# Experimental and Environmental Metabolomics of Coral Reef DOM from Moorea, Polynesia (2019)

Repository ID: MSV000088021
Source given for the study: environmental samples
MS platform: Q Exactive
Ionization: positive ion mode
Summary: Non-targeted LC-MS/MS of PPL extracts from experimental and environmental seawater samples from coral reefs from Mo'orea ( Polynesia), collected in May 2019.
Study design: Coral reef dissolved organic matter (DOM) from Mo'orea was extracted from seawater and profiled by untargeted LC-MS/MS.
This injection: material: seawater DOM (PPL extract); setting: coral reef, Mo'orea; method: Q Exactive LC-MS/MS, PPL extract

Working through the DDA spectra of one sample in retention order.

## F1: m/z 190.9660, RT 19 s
190.9662	89	precursor
172.9556	100	C7H3Cl2O+ (H2O lost)
146.9764	24	C6H5Cl2+ (CO2 lost)
145.1015	2
139.0058	9
129.0102	18
111.0441	3
86.9997	2
C7H5Cl2O2+; most likely C7H4Cl2O2 as [M+H]+. No structure assigned. Likely class: Benzene and substituted derivatives. (p = 1.00).
Candidates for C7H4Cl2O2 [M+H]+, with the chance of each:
  0.30 2,4-Dichlorobenzoic acid, O=C(O)c1ccc(Cl)cc1Cl
  0.10 2,6-dichlorobenzoic acid, O=C(O)c1c(Cl)cccc1Cl
  0.09 2,5-dichlorobenzoic acid, O=C(O)c1cc(Cl)ccc1Cl
  0.05 3,4-dichlorobenzoic acid, O=C(O)c1ccc(Cl)c(Cl)c1
  0.05 2,3-dichlorobenzoic acid, O=C(O)c1cccc(Cl)c1Cl
  0.41 none of these

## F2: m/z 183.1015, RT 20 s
183.1016	56	precursor
165.0912	95	C10H13O2+ (H2O lost)
155.1068	26	C9H15O2+ (CO lost)
147.0806	30	C10H11O+ (2 H2O lost)
137.0962	71	C9H13O+ (CH2O2 lost)
125.0598	100	C7H9O2+ (C3H6O lost)
123.0805	79	C8H11O+ (C2H4O2 lost)
119.0856	28	C9H11+ (CH2O2 + H2O lost)
109.1012	22	C8H13+ (C2H2O3 lost)
99.0441	66	C5H7O2+ (C5H8O lost)
97.0649	40	C6H9O+ (C4H6O2 lost)
95.0856	45	C7H11+ (C3H4O3 lost)
93.0700	40	C7H9+ (C3H6O3 lost)
81.0701	22	C6H9+
Ion formula C10H15O3+; adduct and structure open. Possibly formed in the source. (p = 1.00)

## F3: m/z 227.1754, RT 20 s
227.1757	57	precursor
209.1651	32	C12H21N2O+ (H2O lost)
181.0861	6
167.1065	4	C10H15O2+ (C2H8N2 lost)
167.0705	6
163.0755	5
135.0806	6	C9H11O+ (C3H12N2O lost)
121.1010	5	C9H13+
107.0856	9	C8H11+
100.1121	100	C6H14N+
95.0855	7	C7H11+
93.0699	6	C7H9+
83.0857	7	C6H11+
81.0702	5	C6H9+
Ion formula C12H23N2O2+; adduct and structure open. (p = 0.96)

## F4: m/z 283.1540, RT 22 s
265.1436	100	C15H21O4+ (H2O lost)
247.1331	69	C15H19O3+ (2 H2O lost)
223.1326	51	C13H19O3+ (C2H4O2 lost)
205.1223	59	C13H17O2+ (C2H6O3 lost)
149.0965	41	C10H13O+
135.0809	28	C9H11O+
123.0804	28	C8H11O+
109.0650	39	C7H9O+
107.0856	38	C8H11+
99.0441	94	C5H7O2+
97.0647	28	C6H9O+
95.0855	33	C7H11+
95.0492	48	C6H7O+
93.0699	29	C7H9+
C15H23O5+; most likely C15H22O5 as [M+H]+. No structure assigned. (p = 0.77).
Candidates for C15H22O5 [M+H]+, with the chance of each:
  0.15 artemisinin, CC1CCC2C(C)C(=O)OC3OC4(C)CCC1C32OO4
  0.07 CCC1C(=O)OC2OC3(C)CCC4CCCC1C42OO3
  0.06 CC1COC2OC3(C)CCC4C(C)C(=O)CC1C24OO3
  0.06 CC1CCC2CC(=O)OC3(C)OC4(C)CCC1C23OO4
  0.05 CC12CC3OC4CCC(=O)OC4CC3OC1CCCO2
  0.61 none of these

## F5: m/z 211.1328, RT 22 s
211.1316	37	precursor
193.1221	34	C12H17O2+ (H2O lost)
175.1118	100	C12H15O+ (2 H2O lost)
165.0911	26	C10H13O2+ (C2H6O lost)
151.0755	20	C9H11O2+ (C3H8O lost)
149.0598	20	C9H9O2+ (C3H10O lost)
147.1169	25	C11H15+ (CH2O2 + H2O lost)
147.0805	20	C10H11O+ (C2H8O2 lost)
135.0806	28	C9H11O+ (C3H8O2 lost)
121.0648	28	C8H9O+ (C4H10O2 lost)
119.0853	20	C9H11+ (C3H8O3 lost)
109.0649	22	C7H9O+
105.0699	24	C8H9+
99.0441	24	C5H7O2+
Ion formula C12H19O3+; adduct and structure open. (p = 1.00)

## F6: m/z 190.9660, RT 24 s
190.9661	85	precursor
172.9556	100	C7H3Cl2O+ (H2O lost)
146.9763	24	C6H5Cl2+ (CO2 lost)
145.1015	2
139.0058	9
129.0102	18
111.0441	3
86.9997	2
C7H5Cl2O2+; most likely C7H4Cl2O2 as [M+H]+. No structure assigned. Likely class: Benzene and substituted derivatives. (p = 1.00).
Candidates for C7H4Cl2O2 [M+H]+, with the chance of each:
  0.30 2,4-Dichlorobenzoic acid, O=C(O)c1ccc(Cl)cc1Cl
  0.10 2,6-dichlorobenzoic acid, O=C(O)c1c(Cl)cccc1Cl
  0.09 2,5-dichlorobenzoic acid, O=C(O)c1cc(Cl)ccc1Cl
  0.05 3,4-dichlorobenzoic acid, O=C(O)c1ccc(Cl)c(Cl)c1
  0.05 2,3-dichlorobenzoic acid, O=C(O)c1cccc(Cl)c1Cl
  0.41 none of these

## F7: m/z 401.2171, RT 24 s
317.6617	4
255.1594	5	C14H23O4+
201.1122	100	C10H17O4+
191.1072	3
183.1018	33	C10H15O3+
147.0652	45	C6H11O4+
129.0547	66	C6H9O3+
119.0853	3
111.0441	60	C6H7O2+
101.0598	28	C5H9O2+
99.0442	4
98.1306	3
83.0492	6	C5H7O+
78.9049	2
Ion formula C20H33O8+; adduct and structure open. Likely class: Carboxylic acids and derivatives. (p = 1.00)

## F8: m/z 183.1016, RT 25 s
183.1016	55	precursor
165.0911	100	C10H13O2+ (H2O lost)
155.1067	26	C9H15O2+ (CO lost)
147.0805	28	C10H11O+ (2 H2O lost)
137.0961	73	C9H13O+ (CH2O2 lost)
125.0598	97	C7H9O2+ (C3H6O lost)
123.0805	81	C8H11O+ (C2H4O2 lost)
119.0856	30	C9H11+ (CH2O2 + H2O lost)
109.1012	24	C8H13+ (C2H2O3 lost)
99.0441	62	C5H7O2+ (C5H8O lost)
97.0648	45	C6H9O+ (C4H6O2 lost)
95.0856	46	C7H11+ (C3H4O3 lost)
93.0699	41	C7H9+ (C3H6O3 lost)
81.0701	23	C6H9+
Ion formula C10H15O3+; adduct and structure open. Possibly formed in the source. (p = 1.00)

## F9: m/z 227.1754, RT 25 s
227.1758	55	precursor
209.1653	31	C12H21N2O+ (H2O lost)
181.0861	6
167.0702	6
163.1480	5
139.0755	5	C8H11O2+ (C4H12N2 lost)
135.0807	5	C9H11O+ (C3H12N2O lost)
121.1011	6	C9H13+
107.0855	9	C8H11+
100.1121	100	C6H14N+
95.0856	7	C7H11+
93.0700	6	C7H9+
83.0858	8	C6H11+
81.0701	6	C6H9+
Ion formula C12H23N2O2+; adduct and structure open. (p = 0.96)

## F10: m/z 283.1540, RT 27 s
265.1435	100	C15H21O4+ (H2O lost)
247.1333	63	C15H19O3+ (2 H2O lost)
223.1326	52	C13H19O3+ (C2H4O2 lost)
205.1226	49	C13H17O2+ (C2H6O3 lost)
191.1064	26	C12H15O2+ (C3H8O3 lost)
149.0963	31	C10H13O+
145.1012	30	C11H13+
135.0803	26	C9H11O+
123.0804	30	C8H11O+
109.0648	35	C7H9O+
107.0854	35	C8H11+
99.0441	90	C5H7O2+
95.0491	39	C6H7O+
93.0699	29	C7H9+
Ion formula C15H23O5+; adduct and structure open. (p = 1.00)

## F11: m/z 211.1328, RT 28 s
211.1305	38	precursor
193.1223	52	C12H17O2+ (H2O lost)
193.0852	24
175.1118	100	C12H15O+ (2 H2O lost)
165.0908	30	C10H13O2+ (C2H6O lost)
151.0754	29	C9H11O2+ (C3H8O lost)
149.0595	24	C9H9O2+ (C3H10O lost)
147.1171	35	C11H15+ (CH2O2 + H2O lost)
147.0802	28	C10H11O+ (C2H8O2 lost)
135.0804	39	C9H11O+ (C3H8O2 lost)
121.0648	36	C8H9O+ (C4H10O2 lost)
119.0857	25	C9H11+ (C3H8O3 lost)
109.0648	30	C7H9O+
105.0699	31	C8H9+
Ion formula C12H19O3+; adduct and structure open. (p = 1.00)

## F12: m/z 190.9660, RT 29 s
190.9661	94	precursor
172.9556	100	C7H3Cl2O+ (H2O lost)
167.9772	3
149.0963	2
147.9691	5
146.9763	25	C6H5Cl2+ (CO2 lost)
145.1011	2
139.0058	9
129.9586	7
129.0102	18
121.9910	3
111.0443	3
101.9638	3
86.9997	3
C7H5Cl2O2+; most likely C7H4Cl2O2 as [M+H]+. No structure assigned. Likely class: Benzene and substituted derivatives. (p = 0.99).
Candidates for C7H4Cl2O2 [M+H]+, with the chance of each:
  0.30 2,4-Dichlorobenzoic acid, O=C(O)c1ccc(Cl)cc1Cl
  0.10 2,6-dichlorobenzoic acid, O=C(O)c1c(Cl)cccc1Cl
  0.09 2,5-dichlorobenzoic acid, O=C(O)c1cc(Cl)ccc1Cl
  0.05 3,4-dichlorobenzoic acid, O=C(O)c1ccc(Cl)c(Cl)c1
  0.05 2,3-dichlorobenzoic acid, O=C(O)c1cccc(Cl)c1Cl
  0.41 none of these

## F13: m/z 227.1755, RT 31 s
227.1756	53	precursor
209.1651	29	C12H21N2O+ (H2O lost)
209.1173	3
191.1069	3
167.1068	4	C10H15O2+ (C2H8N2 lost)
163.0755	4
149.0963	3
135.0806	3
121.1014	3
107.0859	4	C8H11+
100.1121	100	C6H14N+
99.0442	4
90.9767	6
83.0856	5	C6H11+
Ion formula C12H23N2O2+; adduct and structure open. (p = 1.00)

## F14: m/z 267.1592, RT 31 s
267.1579	50	precursor
249.1494	97	C15H21O3+ (H2O lost)
231.1378	68	C15H19O2+ (2 H2O lost)
220.9815	97
209.1177	100	C12H17O3+ (C3H6O lost)
191.1069	46	C12H15O2+ (C3H8O2 lost)
189.1277	47	C13H17O+ (C2H6O3 lost)
149.0964	40	C10H13O+
145.1017	31	C11H13+
123.0806	40	C8H11O+
121.1013	33	C9H13+
109.0650	45	C7H9O+
99.0442	65	C5H7O2+
95.0494	33	C6H7O+
Ion formula C15H23O4+; adduct and structure open. (p = 1.00)

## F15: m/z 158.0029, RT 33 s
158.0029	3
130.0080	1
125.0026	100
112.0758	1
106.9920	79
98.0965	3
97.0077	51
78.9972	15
No annotation.

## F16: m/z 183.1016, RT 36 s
183.1013	49	precursor
165.0911	84	C10H13O2+ (H2O lost)
155.1066	23	C9H15O2+ (CO lost)
147.0805	25	C10H11O+ (2 H2O lost)
137.0962	63	C9H13O+ (CH2O2 lost)
125.0598	100	C7H9O2+ (C3H6O lost)
123.0805	62	C8H11O+ (C2H4O2 lost)
119.0855	21	C9H11+ (CH2O2 + H2O lost)
109.1013	19	C8H13+ (C2H2O3 lost)
99.0441	51	C5H7O2+ (C5H8O lost)
97.0649	38	C6H9O+ (C4H6O2 lost)
95.0856	36	C7H11+ (C3H4O3 lost)
93.0700	36	C7H9+ (C3H6O3 lost)
81.0701	15	C6H9+
Ion formula C10H15O3+; adduct and structure open. (p = 1.00)

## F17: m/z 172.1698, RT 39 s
172.1696	100	precursor
154.1227	5
123.1168	1	C9H15+ (CH7NO lost)
116.1070	3	C6H14NO+ (C4H8 lost)
114.0914	2	C6H12NO+ (C4H10 lost)
112.1121	12	C7H14N+ (C3H8O lost)
112.0758	1
109.1013	1	C8H13+ (C2H9NO lost)
90.0914	7	C4H12NO+ (C6H10 lost)
85.0649	1	C5H9O+ (C5H13N lost)
83.0856	1	C6H11+ (C4H11NO lost)
83.0493	1	C5H7O+ (C5H15N lost)
81.0701	1	C6H9+ (C4H13NO lost)
C10H22NO+; most likely C10H21NO as [M+H]+. No structure assigned. (p = 0.91)

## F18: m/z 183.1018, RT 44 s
183.1015	40	precursor
165.0911	88	C10H13O2+ (H2O lost)
155.1067	22	C9H15O2+ (CO lost)
147.0805	27	C10H11O+ (2 H2O lost)
137.0961	67	C9H13O+ (CH2O2 lost)
125.0598	100	C7H9O2+ (C3H6O lost)
123.0805	67	C8H11O+ (C2H4O2 lost)
119.0856	23	C9H11+ (CH2O2 + H2O lost)
109.1012	18	C8H13+ (C2H2O3 lost)
99.0441	58	C5H7O2+ (C5H8O lost)
97.0648	42	C6H9O+ (C4H6O2 lost)
95.0856	38	C7H11+ (C3H4O3 lost)
93.0699	37	C7H9+ (C3H6O3 lost)
81.0701	16	C6H9+
Ion formula C10H15O3+; adduct and structure open. (p = 1.00)

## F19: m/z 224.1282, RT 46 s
224.1284	100	precursor
206.1163	10
206.0801	11
178.1229	4	C11H16NO+ (CH2O2 lost)
178.0864	5	C10H12NO2+ (C2H6O lost)
165.0909	15	C10H13O2+ (C2H5NO lost)
165.0547	65	C9H9O3+ (C3H9N lost)
152.0709	4	C8H10NO2+ (C4H8O lost)
147.0441	22	C9H7O2+ (C3H11NO lost)
136.0756	4	C8H10NO+ (C4H8O2 lost)
131.1066	4	C7H15O2+ (C5H3NO lost)
123.0441	36	C7H7O2+
119.0492	13	C8H7O+
105.0698	8	C8H9+
Ion formula C12H18NO3+; adduct and structure open. (p = 1.00)

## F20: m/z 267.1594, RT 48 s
249.1477	100	C15H21O3+ (H2O lost)
249.1239	43
231.1379	92	C15H19O2+ (2 H2O lost)
209.1176	93	C12H17O3+ (C3H6O lost)
191.1066	71	C12H15O2+ (C3H8O2 lost)
189.1275	64	C13H17O+ (C2H6O3 lost)
171.1173	47	C13H15+ (C2H8O4 lost)
167.1071	41	C10H15O2+
149.0965	56	C10H13O+
125.0600	39	C7H9O2+
123.0804	47	C8H11O+
109.0650	56	C7H9O+
99.0443	87	C5H7O2+
95.0491	42	C6H7O+
Ion formula C15H23O4+; adduct and structure open. (p = 1.00)

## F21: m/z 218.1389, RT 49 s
218.1379	5	precursor
201.1120	5	C10H17O4+ (NH3 lost)
183.1017	100	C10H15O3+ (H2O + NH3 lost)
165.0912	31	C10H13O2+ (2 H2O + NH3 lost)
155.1068	14	C9H15O2+ (CH5NO2 lost)
141.0910	8	C8H13O2+ (C2H7NO2 lost)
138.0549	7
137.0961	10	C9H13O+ (CH7NO3 lost)
127.0755	7	C7H11O2+ (C3H9NO2 lost)
123.0805	10	C8H11O+ (C2H9NO3 lost)
119.0856	5	C9H11+ (CH9NO4 lost)
99.0441	29	C5H7O2+
95.0856	6	C7H11+
85.0286	8	C4H5O2+
C10H20NO4+; most likely C10H16O4 as [M+NH4]+. No structure assigned. (p = 0.96).
Candidates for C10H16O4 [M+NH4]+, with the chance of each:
  0.25 6,9-dioxo-decanoic acid, CC(=O)CCC(=O)CCCCC(=O)O
  0.75 none of these

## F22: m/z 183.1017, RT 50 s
183.1013	44	precursor
165.0911	89	C10H13O2+ (H2O lost)
155.1068	24	C9H15O2+ (CO lost)
147.0805	27	C10H11O+ (2 H2O lost)
137.0962	68	C9H13O+ (CH2O2 lost)
125.0598	100	C7H9O2+ (C3H6O lost)
123.0805	66	C8H11O+ (C2H4O2 lost)
119.0856	24	C9H11+ (CH2O2 + H2O lost)
113.9638	22
109.1012	20	C8H13+ (C2H2O3 lost)
99.0441	55	C5H7O2+ (C5H8O lost)
97.0649	40	C6H9O+ (C4H6O2 lost)
95.0856	38	C7H11+ (C3H4O3 lost)
93.0699	35	C7H9+ (C3H6O3 lost)
Ion formula C10H15O3+; adduct and structure open. Possibly formed in the source. (p = 1.00)

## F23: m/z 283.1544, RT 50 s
265.1430	85	C15H21O4+ (H2O lost)
247.1332	50	C15H19O3+ (2 H2O lost)
229.1221	19	C15H17O2+ (3 H2O lost)
223.1321	26	C13H19O3+ (C2H4O2 lost)
207.1012	21	C12H15O3+ (C3H8O2 lost)
205.1223	34	C13H17O2+ (C2H6O3 lost)
187.1120	24	C13H15O+ (C2H8O4 lost)
165.0912	20	C10H13O2+
153.0911	23	C9H13O2+
149.0964	21	C10H13O+
109.0649	36	C7H9O+
107.0855	24	C8H11+
99.0441	100	C5H7O2+
95.0492	39	C6H7O+
Ion formula C15H23O5+; adduct and structure open. (p = 1.00)

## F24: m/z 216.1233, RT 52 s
199.0966	37	C10H15O4+ (NH3 lost)
181.1212	11
181.0861	100	C10H13O3+ (H2O + NH3 lost)
163.0754	21	C10H11O2+ (2 H2O + NH3 lost)
153.0911	12	C9H13O2+ (CH5NO2 lost)
141.0547	48	C7H9O3+ (C3H9NO lost)
139.0755	15	C8H11O2+ (C2H7NO2 lost)
135.0804	14	C9H11O+ (CH7NO3 lost)
121.1012	7	C9H13+ (CH5NO4 lost)
121.0649	6	C8H9O+ (C2H9NO3 lost)
111.0805	10	C7H11O+
99.0442	10	C5H7O2+
95.0492	26	C6H7O+
93.0700	8	C7H9+
C10H18NO4+; most likely C10H14O4 as [M+NH4]+. No structure assigned. (p = 0.99)

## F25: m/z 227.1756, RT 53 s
227.1754	53	precursor
210.0751	6
209.1652	32	C12H21N2O+ (H2O lost)
209.1156	7
191.1069	6
167.1069	6	C10H15O2+ (C2H8N2 lost)
151.0757	7
149.0964	7	C10H13O+ (C2H10N2O lost)
123.0806	6	C8H11O+
121.1011	7	C9H13+
109.0649	8	C7H9O+
107.0855	8	C8H11+
100.1122	100	C6H14N+
95.0855	7	C7H11+
Ion formula probably C12H23N2O2+. (p = 0.86)

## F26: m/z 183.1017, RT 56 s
183.1014	42	precursor
165.0910	84	C10H13O2+ (H2O lost)
155.1067	26	C9H15O2+ (CO lost)
147.0805	30	C10H11O+ (2 H2O lost)
137.0961	64	C9H13O+ (CH2O2 lost)
125.0597	100	C7H9O2+ (C3H6O lost)
123.0805	65	C8H11O+ (C2H4O2 lost)
119.0856	23	C9H11+ (CH2O2 + H2O lost)
113.9638	18
109.1013	20	C8H13+ (C2H2O3 lost)
99.0441	54	C5H7O2+ (C5H8O lost)
97.0649	41	C6H9O+ (C4H6O2 lost)
95.0855	39	C7H11+ (C3H4O3 lost)
93.0699	37	C7H9+ (C3H6O3 lost)
Ion formula C10H15O3+; adduct and structure open. (p = 1.00)

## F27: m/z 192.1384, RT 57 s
192.1383	94	precursor
174.1487	2
174.0902	3
163.9521	2
157.0859	2
146.0956	2
146.0598	1
139.0752	2
119.0492	100	C8H7O+ (C4H11N lost)
114.0914	6	C6H12NO+ (C6H6 lost)
109.0647	3
100.0757	6	C5H10NO+ (C7H8 lost)
98.0967	1
91.0543	2
Ion formula C12H18NO+; adduct and structure open. Likely class: Benzene and substituted derivatives. (p = 1.00)

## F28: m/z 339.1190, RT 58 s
339.1196	100	precursor
322.1349	7
322.0932	13	C15H16NO7+ (NH3 lost)
321.1446	13
321.1087	55	C15H17N2O6+ (H2O lost)
321.0710	8
304.0827	7	C15H14NO6+ (H2O + NH3 lost)
303.1332	10
303.0974	18	C15H15N2O5+ (2 H2O lost)
293.1137	15	C14H17N2O5+ (CH2O2 lost)
277.1190	9	C14H17N2O4+ (CH2O3 lost)
276.0878	8	C14H14NO5+ (CH5NO2 lost)
275.1026	18	C14H15N2O4+ (CH2O2 + H2O lost)
95.0494	7	C6H7O+
C15H19N2O7+; most likely C15H18N2O7 as [M+H]+. No structure assigned. (p = 0.85)

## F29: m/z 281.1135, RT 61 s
281.1142	100	precursor
264.0887	4
263.1332	6
263.1027	22	C13H15N2O4+ (H2O lost)
245.0919	6	C13H13N2O3+ (2 H2O lost)
237.1238	5	C12H17N2O3+ (CO2 lost)
235.1085	7	C12H15N2O3+ (CH2O2 lost)
219.1136	6	C12H15N2O2+ (CH2O3 lost)
218.0822	4	C12H12NO3+ (CH5NO2 lost)
217.0974	4	C12H13N2O2+ (CH2O2 + H2O lost)
175.1114	4	C12H15O+
109.0649	4	C7H9O+
99.0440	5	C5H7O2+
95.0492	4	C6H7O+
Ion formula C13H17N2O5+; adduct and structure open. (p = 0.98)

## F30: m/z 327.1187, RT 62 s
327.1196	100	precursor
310.0917	22	C14H16NO7+ (NH3 lost)
309.1454	16
309.1086	71	C14H17N2O6+ (H2O lost)
292.0810	14	C14H14NO6+ (H2O + NH3 lost)
291.0975	29	C14H15N2O5+ (2 H2O lost)
281.1139	21	C13H17N2O5+ (CH2O2 lost)
267.0987	10	C12H15N2O5+ (C2H4O2 lost)
265.1179	11	C13H17N2O4+ (CH2O3 lost)
264.0858	15
263.1028	20	C13H15N2O4+ (CH2O2 + H2O lost)
220.0971	13	C12H14NO3+
174.9922	10
98.9842	61
Ion formula C14H19N2O7+; adduct and structure open. (p = 0.92)
